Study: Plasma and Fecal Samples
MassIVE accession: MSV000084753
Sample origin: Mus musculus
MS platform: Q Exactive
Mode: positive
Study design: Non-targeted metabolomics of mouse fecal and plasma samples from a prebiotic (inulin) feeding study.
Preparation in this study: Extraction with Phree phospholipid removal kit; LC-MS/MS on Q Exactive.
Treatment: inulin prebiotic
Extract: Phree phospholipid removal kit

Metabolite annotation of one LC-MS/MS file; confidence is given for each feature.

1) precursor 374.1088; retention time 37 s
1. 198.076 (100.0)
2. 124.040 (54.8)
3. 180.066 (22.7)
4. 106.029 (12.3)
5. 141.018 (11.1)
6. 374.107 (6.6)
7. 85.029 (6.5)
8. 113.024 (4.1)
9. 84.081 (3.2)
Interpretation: Ion formula C15H20NO10+; adduct and structure open.
Peak formulas, by exact mass: 85.029 C4H5O2+ | 106.029 C6H4NO+ | 113.024 C5H5O3+ | 124.040 C6H6NO2+ | 141.018 C6H5O4+ | 180.066 C9H10NO3+ | 198.076 C9H12NO4+ | 374.107 C15H20NO10+ (precursor)

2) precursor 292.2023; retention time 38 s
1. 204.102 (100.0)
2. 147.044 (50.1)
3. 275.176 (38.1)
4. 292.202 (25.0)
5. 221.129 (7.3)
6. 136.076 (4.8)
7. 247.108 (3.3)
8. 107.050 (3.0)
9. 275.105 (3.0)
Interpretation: C16H26N3O2+; most likely C16H25N3O2 as [M+H]+. No structure assigned.
Chance of each structure for C16H25N3O2 [M+H]+: 19% NCCCCNCCCNC(=O)C=Cc1ccc(O)cc1 (in silico) | 13% p-Coumaroyl spermidine, NCCCNCCCCNC(=O)C=Cc1ccc(O)cc1 | 68% none of these
Peak formulas, by exact mass: 136.076 C8H10NO+ | 147.044 C9H7O2+ | 204.102 C12H14NO2+ | 221.129 C12H17N2O2+ | 275.176 C16H23N2O2+ | 292.202 C16H26N3O2+ (precursor)

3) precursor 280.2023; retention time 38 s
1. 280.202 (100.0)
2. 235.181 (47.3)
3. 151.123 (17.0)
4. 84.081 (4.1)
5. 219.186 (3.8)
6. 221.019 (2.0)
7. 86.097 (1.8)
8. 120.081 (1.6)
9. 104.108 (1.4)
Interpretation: Ion formula C15H26N3O2+; adduct and structure open.
Peak formulas, by exact mass: 84.081 C5H10N+ | 151.123 C9H15N2+ | 219.186 C14H23N2+ | 235.181 C14H23N2O+ | 280.202 C15H26N3O2+ (precursor)

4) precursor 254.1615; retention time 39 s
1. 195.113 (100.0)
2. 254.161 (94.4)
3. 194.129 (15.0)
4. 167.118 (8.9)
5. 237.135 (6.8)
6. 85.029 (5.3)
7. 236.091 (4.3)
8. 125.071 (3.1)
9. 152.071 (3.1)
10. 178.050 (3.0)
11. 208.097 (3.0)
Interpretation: Ion formula C11H20N5O2+; adduct and structure open.
Peak formulas, by exact mass: 85.029 C4H5O2+ | 167.118 C9H15N2O+ | 194.129 C10H16N3O+ | 195.113 C10H15N2O2+ | 237.135 C11H17N4O2+ | 254.161 C11H20N5O2+ (precursor)

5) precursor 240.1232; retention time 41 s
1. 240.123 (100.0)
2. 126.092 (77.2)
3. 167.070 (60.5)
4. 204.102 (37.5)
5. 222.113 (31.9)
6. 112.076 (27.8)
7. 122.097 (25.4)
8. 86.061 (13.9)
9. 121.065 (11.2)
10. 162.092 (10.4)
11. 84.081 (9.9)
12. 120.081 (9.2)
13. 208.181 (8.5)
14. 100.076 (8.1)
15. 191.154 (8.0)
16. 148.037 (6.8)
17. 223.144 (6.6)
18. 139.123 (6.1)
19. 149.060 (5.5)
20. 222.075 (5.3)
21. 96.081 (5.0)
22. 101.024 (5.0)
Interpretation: Ion formula C12H18NO4+; adduct and structure open.
Peak formulas, by exact mass: 84.081 C5H10N+ | 86.061 C4H8NO+ | 96.081 C6H10N+ | 100.076 C5H10NO+ | 101.024 C4H5O3+ | 112.076 C6H10NO+ | 120.081 C8H10N+ | 121.065 C8H9O+ | 122.097 C8H12N+ | 126.092 C7H12NO+ | 149.060 C9H9O2+ | 162.092 C10H12NO+ | 167.070 C9H11O3+ | 204.102 C12H14NO2+ | 222.113 C12H16NO3+ | 240.123 C12H18NO4+ (precursor)

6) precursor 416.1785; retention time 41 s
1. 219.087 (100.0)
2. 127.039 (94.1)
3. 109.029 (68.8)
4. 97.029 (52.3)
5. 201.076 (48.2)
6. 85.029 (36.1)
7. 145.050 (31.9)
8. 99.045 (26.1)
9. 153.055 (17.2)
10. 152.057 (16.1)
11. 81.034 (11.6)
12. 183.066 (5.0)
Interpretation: C15H30NO12+; most likely C15H26O12 as [M+NH4]+. No structure assigned.
Chance of each structure for C15H26O12 [M+NH4]+: 18% CCC(=O)OCC1OC(OC2(CO)OC(CO)C(O)C2O)C(O)C(O)C1O | 6% CCC(=O)OCC1OC(OC2OC(CO)C(O)C(O)C2O)C(O)C(O)C1O | 6% CCC(=O)OCC1(OC2OC(CO)C(O)C(O)C2O)OC(CO)C(O)C1O | 5% CCC(=O)OCC1OC(OC2C(CO)OC(O)C(O)C2O)C(O)C(O)C1O | 65% none of these
Peak formulas, by exact mass: 81.034 C5H5O+ | 85.029 C4H5O2+ | 97.029 C5H5O2+ | 99.045 C5H7O2+ | 109.029 C6H5O2+ | 127.039 C6H7O3+ | 145.050 C6H9O4+ | 153.055 C8H9O3+ | 183.066 C9H11O4+ | 201.076 C9H13O5+ | 219.087 C9H15O6+

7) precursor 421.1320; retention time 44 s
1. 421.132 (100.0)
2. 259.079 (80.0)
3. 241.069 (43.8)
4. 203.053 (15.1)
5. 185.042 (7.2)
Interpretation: C15H26NaO12+; most likely C15H26O12 as [M+Na]+. No structure assigned.
Chance of each structure for C15H26O12 [M+Na]+: 11% COC1(C)OCC2OC(OC3(CO)OC(CO)C(O)C3O)C(O)C(O)C2O1 | 89% none of these
Peak formulas, by exact mass: 185.042 C6H10NaO5+ | 203.053 C6H12NaO6+ | 241.069 C9H14NaO6+ | 259.079 C9H16NaO7+ | 421.132 C15H26NaO12+ (precursor)

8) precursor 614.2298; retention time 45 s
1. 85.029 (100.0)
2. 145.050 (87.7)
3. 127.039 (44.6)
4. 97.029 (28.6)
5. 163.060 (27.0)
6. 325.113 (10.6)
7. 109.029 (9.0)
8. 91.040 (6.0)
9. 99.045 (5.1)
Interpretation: Ion formula C24H40NO17+; adduct and structure open.
Peak formulas, by exact mass: 85.029 C4H5O2+ | 91.040 C3H7O3+ | 97.029 C5H5O2+ | 99.045 C5H7O2+ | 109.029 C6H5O2+ | 127.039 C6H7O3+ | 145.050 C6H9O4+ | 163.060 C6H11O5+ | 325.113 C12H21O10+
